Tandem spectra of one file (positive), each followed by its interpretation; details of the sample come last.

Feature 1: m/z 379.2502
strong (>30%): 277.2183 [C18H29O2+] 297.2205 [C21H29O+ (CH6O4 lost)] 327.2334 325.2188 [C22H29O2+ (3 H2O lost)] 361.2396 [C22H33O4+ (H2O lost)] 343.2282 [C22H31O3+ (2 H2O lost)] 295.2276 [C18H31O3+ (C4H4O2 lost)] 379.2524 [precursor] 99.0806 [C6H11O+] 362.2367
medium (5-30%): 179.1448 [C12H19O+] 161.1346 [C12H17+] 151.1116 [C10H15O+] 278.2212 197.1333 [C15H17+] 253.2048 315.2296 298.2281 269.1914 [C19H25O+] 200.1086 290.1974 377.1931 123.0553 145.1045 363.2521 279.2135 [C21H27+] 345.2401 259.2119 377.2421 157.1069 107.0880 131.0869 [C10H11+] 155.0888 221.1544 [C14H21O2+] 283.1766 313.2275
Interpretation: Ion C22H35O5+, likely [M+H]+ of C22H34O5; structure open. Observed at 247 s.
Possible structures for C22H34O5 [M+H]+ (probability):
CC(C(=O)O)C1CCC2C3C(O)CC4CC(O)CCC4(C)C3CC(=O)C12C, p=5%
CC(C(=O)O)C1CCC2C3C(=O)CC4CC(O)CCC4(C)C3C(O)CC12C, p=5%
something else, p=90%

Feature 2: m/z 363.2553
strong (>30%): 327.2337 [C22H31O2+ (2 H2O lost)] 345.2442 [C22H33O3+ (H2O lost)] 361.2404 253.1992 [C19H25+]
medium (5-30%): 145.1047 328.2400 325.2167 123.0807 [C8H11O+] 159.1176 [C12H15+] 133.1020 [C10H13+] 309.2131 174.1393 119.0875 [C9H11+] 343.2267 143.0894 299.2395 [C21H31O+ (CH2O2 + H2O lost)] 121.0999 249.1830 361.1839 147.1166 [C11H15+] 315.2320 [C21H31O2+ (CH4O2 lost)] 346.2387 173.1315 197.1368 157.1029 [C12H13+] 216.1008 230.1274 169.1005 [C13H13+] 240.1134 217.1184 251.1855 183.1181 [C14H15+] 84.0791 344.2299 224.1526 273.1914
Interpretation: Composition C22H35O4+; not identified further. Observed at 247 s.

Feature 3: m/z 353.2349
strong (>30%): 353.2338 [precursor] 317.2125 [C20H29O3+ (2 H2O lost)] 335.2224 [C20H31O4+ (H2O lost)]
medium (5-30%): 111.0442 [C6H7O2+] 129.0560 [C6H9O3+] 101.0601 [C5H9O2+] 189.1653 [C14H21+] 181.0884 [C10H13O3+] 336.2272 299.2021 [C20H27O2+ (3 H2O lost)] 351.2214 83.0490 [C5H7O+] 157.1031 [C12H13+] 147.0672 [C6H11O4+] 191.1440 [C13H19O+] 318.2174 173.1349 [C13H17+] 117.0717 [C9H9+] 185.0996
weak (<5%): 91.0538 [C7H7+] 105.0703 [C8H9+] 193.0884 [C11H13O3+] 147.1165 [C11H15+] 119.0867 [C9H11+] 159.1178 [C12H15+] 253.1941 [C19H25+] 201.1305 337.2254 215.1440 207.1737 [C14H23O+] 131.0860 [C10H11+] 219.1407 [C14H19O2+] 97.0668 [C6H9O+] 93.0699 [C7H9+] 99.0815 [C6H11O+] 95.0855 [C7H11+]
Interpretation: Composition C20H33O5+; not identified further. Observed at 249 s.

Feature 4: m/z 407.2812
strong (>30%): 371.2605 [C24H35O3+ (2 H2O lost)] 389.2709 [C24H37O4+ (H2O lost)] 353.2484 [C24H33O2+ (3 H2O lost)] 407.2821 [precursor] 369.2432 405.2641 387.2541
medium (5-30%): 145.1021 [C11H13+] 372.2646 335.2408 [C24H31O+ (H8O4 lost)] 351.2324 390.2718 197.1345 [C15H17+] 354.2543 161.1322 [C12H17+] 388.2629 135.1175 [C10H15+] 370.2473 185.1363 255.2124 [C19H27+] 131.0855 [C10H11+] 147.1189 [C11H15+] 139.0746 [C8H11O2+] 133.1026 [C10H13+] 171.1171 [C13H15+] 271.1685 359.2556 173.1321 [C13H17+] 352.2388 213.1695 93.0697 [C7H9+] 241.1623 183.1197 [C14H15+] 211.1501 [C16H19+] 119.0874 [C9H11+] 271.2065 [C19H27O+]
Interpretation: Composition C24H39O5+; not identified further. Observed at 251 s.

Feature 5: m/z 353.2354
strong (>30%): 353.2372 [precursor] 317.2126 [C20H29O3+ (2 H2O lost)]
medium (5-30%): 335.2236 [C20H31O4+ (H2O lost)] 129.0559 [C6H9O3+] 111.0444 [C6H7O2+] 181.0878 [C10H13O3+] 189.1674 173.1316 119.0862 [C9H11+] 351.2226 101.0603 [C5H9O2+] 157.1035 [C12H13+] 185.0960 [C13H13O+] 299.2067 336.2294 117.0717 [C9H9+]
weak (<5%): 318.2123 93.0699 [C7H9+] 143.0868 [C11H11+] 207.1750 [C14H23O+] 131.0890 191.1428 [C13H19O+] 83.0504 [C5H7O+] 203.1123 183.1158 147.0644 190.1686 149.1344 [C11H17+] 281.1954 133.1014 [C10H13+] 155.0877 [C12H11+] 233.1574 [C15H21O2+] 91.0541 [C7H7+] 271.2094 [C19H27O+ (CH6O4 lost)] 99.0819 [C6H11O+] 81.0697 [C6H9+]
Interpretation: Best ion formula, uncertain: C20H33O5+. Observed at 252 s.

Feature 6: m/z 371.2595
strong (>30%): 371.2598 [precursor] 353.2494 [C24H33O2+ (H2O lost)]
medium (5-30%): 354.2548 355.2646 159.1191 [C12H15+] 145.1018 [C11H13+] 245.1583 211.1487 [C16H19+] 185.1342 [C14H17+] 261.1901 197.1342 [C15H17+] 335.2406 [C24H31O+ (2 H2O lost)] 227.1830 [C17H23+] 247.1722 [C16H23O2+] 225.1679 369.2441 351.2322 237.1629 [C18H21+] 157.1039 [C12H13+] 133.1015 [C10H13+]
weak (<5%): 271.1729 [C18H23O2+] 143.0856 [C11H11+] 229.1603 171.1192 [C13H15+] 253.1949 [C19H25+] 161.1337 [C12H17+] 173.1344 [C13H17+] 227.1444 [C16H19O+] 333.2141 119.0863 [C9H11+] 317.2291 [C24H29+ (3 H2O lost)] 356.2664 231.1777 121.0664 255.2108 [C19H27+] 221.1543
Interpretation: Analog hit: cholic acid | CC(CCC(=O)O)C1CCC2C3C(O)CC4CC(O)CCC4(C)C3CC(O)C12C | [M+H-2H2O]+ | delta -2.0157 | -H2. That gives C24H35O3+. The scaffold is a hypothesis. Co-elutes with scan 4, which gives this ion as a fragment: possibly formed in the source. Observed at 253 s.

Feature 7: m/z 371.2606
strong (>30%): 353.2501 [C24H33O2+ (H2O lost)] 371.2609 [precursor]
medium (5-30%): 354.2545 355.2658 145.1031 [C11H13+] 335.2401 [C24H31O+ (2 H2O lost)] 159.1186 [C12H15+] 211.1518 [C16H19+] 225.1673 [C17H21+] 247.1721 [C16H23O2+] 147.1192 [C11H15+] 229.1595 [C16H21O+] 213.1645 [C16H21+] 341.2521 [C23H33O2+ (CH2O lost)] 161.1354 199.1509 [C15H19+] 195.1191 [C15H15+] 143.0874 [C11H11+] 245.1547 [C16H21O2+] 185.1370 239.1815 [C18H23+] 173.1344 [C13H17+] 183.1192 [C14H15+] 157.1027 [C12H13+] 261.1909 227.1799 [C17H23+] 131.0876 [C10H11+] 197.1354 [C15H17+] 237.1662 [C18H21+] 207.1416 [C13H19O2+] 107.0869 [C8H11+] 133.1005 [C10H13+] 175.1496 [C13H19+] 93.0716 [C7H9+] 311.1999 [C21H27O2+ (C3H8O lost)] 369.2395
Interpretation: Composition C24H35O3+; not identified further. Possibly formed in the source. Observed at 255 s.

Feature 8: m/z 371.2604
strong (>30%): 371.2619 [precursor] 353.2503 [C24H33O2+ (H2O lost)]
medium (5-30%): 355.2632 354.2543 335.2415 [C24H31O+ (2 H2O lost)] 145.1044 369.2441 159.1179 [C12H15+] 169.1033 [C13H13+] 213.1655 [C16H21+] 356.2686 183.1205 187.1539 171.1198 [C13H15+] 199.1502 [C15H19+] 119.0872 [C9H11+] 197.1339 [C15H17+] 147.1195 [C11H15+] 105.0707 [C8H9+] 185.1346 [C14H17+] 173.1328 [C13H17+] 211.1500 [C16H19+] 225.1630 [C17H21+] 247.1711 [C16H23O2+] 107.0856 [C8H11+] 161.1353 157.1025 [C12H13+] 209.1324 [C16H17+] 261.1870 [C17H25O2+] 311.2046 [C21H27O2+ (C3H8O lost)] 255.1790 133.0996
weak (<5%): 187.1134 [C13H15O+] 253.1957 [C19H25+] 351.2292 245.1563 [C16H21O2+]
Interpretation: Composition C24H35O3+; not identified further. Class: Steroids and steroid derivatives. Possibly formed in the source. Observed at 256 s.

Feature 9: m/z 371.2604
strong (>30%): 371.2603 [precursor] 353.2505 [C24H33O2+ (H2O lost)]
medium (5-30%): 354.2528 355.2667 335.2380 [C24H31O+ (2 H2O lost)] 145.1042 211.1488 [C16H19+] 157.1030 [C12H13+] 197.1353 [C15H17+] 133.1024 [C10H13+] 185.1345 [C14H17+] 369.2497 171.1202 183.1213 247.1725 [C16H23O2+] 143.0889 119.0864 [C9H11+] 351.2271 159.1198 271.1770 147.1171 [C11H15+] 252.1879 239.1809 [C18H23+] 213.1631 [C16H21+] 259.1715 [C17H23O2+] 193.1240 [C12H17O2+] 199.1508 [C15H19+] 95.0854 [C7H11+] 356.2629
weak (<5%): 107.0875 [C8H11+] 121.1027 [C9H13+] 225.1684 181.1016 [C14H13+] 273.1881 [C18H25O2+ (C6H10O lost)] 243.1804 155.0866 [C12H11+]
Interpretation: Composition C24H35O3+; not identified further. Possibly formed in the source. Observed at 257 s.

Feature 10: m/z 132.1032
strong (>30%): 86.0962 [C5H12N+ (CH2O2 lost)] 132.1029 [precursor]
medium (5-30%): 113.9646 90.0571 [C3H8NO2+ (C3H6 lost)] 122.0187
Interpretation: Ion C6H14NO2+, likely [M+H]+ of C6H13NO2; structure open. Class: Carboxylic acids and derivatives. Observed at 262 s.
Possible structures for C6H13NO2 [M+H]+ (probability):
Leucine, CC(C)CC(N)C(=O)O, p=50%
2-(propylamino)propanoic acid, CCCNC(C)C(=O)O, p=4%
2-(propan-2-ylamino)propanoic acid, CC(C)NC(C)C(=O)O, p=4%
something else, p=42%

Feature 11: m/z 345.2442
strong (>30%): 345.2453 [precursor] 327.2348 [C22H31O2+ (H2O lost)] 253.1985 [C19H25+ (C3H8O3 lost)]
medium (5-30%): 328.2345 159.1194 [C12H15+] 271.2068 [C19H27O+ (C3H6O2 lost)] 147.1171 [C11H15+] 309.2131 149.1355 121.1005 [C9H13+] 299.2379 [C21H31O+ (CH2O2 lost)] 175.1162 293.2071 99.0838 135.0797 [C9H11O+] 251.1815 [C19H23+ (C3H10O3 lost)] 81.0714 [C6H9+] 163.0756 [C10H11O2+] 187.1550 225.1655 [C17H21+] 275.2080 202.1142 343.2351 185.1326 [C14H17+] 291.1980 [C18H27O3+ (C4H6 lost)] 145.1043 249.1523 [C15H21O3+ (C7H12 lost)] 213.1638 [C16H21+] 254.1999 261.1803 181.1250 [C11H17O2+] 328.2028 157.1081 171.1154 175.1465 165.1292 [C11H17O+]
Interpretation: Composition C22H33O3+; not identified further. Observed at 262 s.

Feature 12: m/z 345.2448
strong (>30%): 327.2325 [C22H31O2+ (H2O lost)] 345.2449 [precursor]
medium (5-30%): 159.1181 [C12H15+] 253.1976 [C19H25+ (C3H8O3 lost)] 328.2350 271.2104 145.1016 [C11H13+] 343.2165 343.2610 281.2233 329.2459 309.2198 199.1542 185.1342 [C14H17+] 254.2053 315.2312 [C21H31O2+ (CH2O lost)] 143.0895 293.2123 [C18H29O3+ (C4H4 lost)] 299.2451 177.1269 [C12H17O+] 131.0873 [C10H11+] 165.0928 [C10H13O2+] 86.0971 195.1172 330.2043 121.1027 [C9H13+] 133.1029 [C10H13+] 289.2209 [C19H29O2+ (C3H4O lost)] 147.1177 [C11H15+] 241.2006 163.1519 191.1082 [C12H15O2+] 157.0982 237.1903 298.1546 261.1922
Interpretation: Composition C22H33O3+; not identified further. Observed at 264 s.

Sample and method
Sample origin: Mus musculus
Acquired on: maXis
Preparation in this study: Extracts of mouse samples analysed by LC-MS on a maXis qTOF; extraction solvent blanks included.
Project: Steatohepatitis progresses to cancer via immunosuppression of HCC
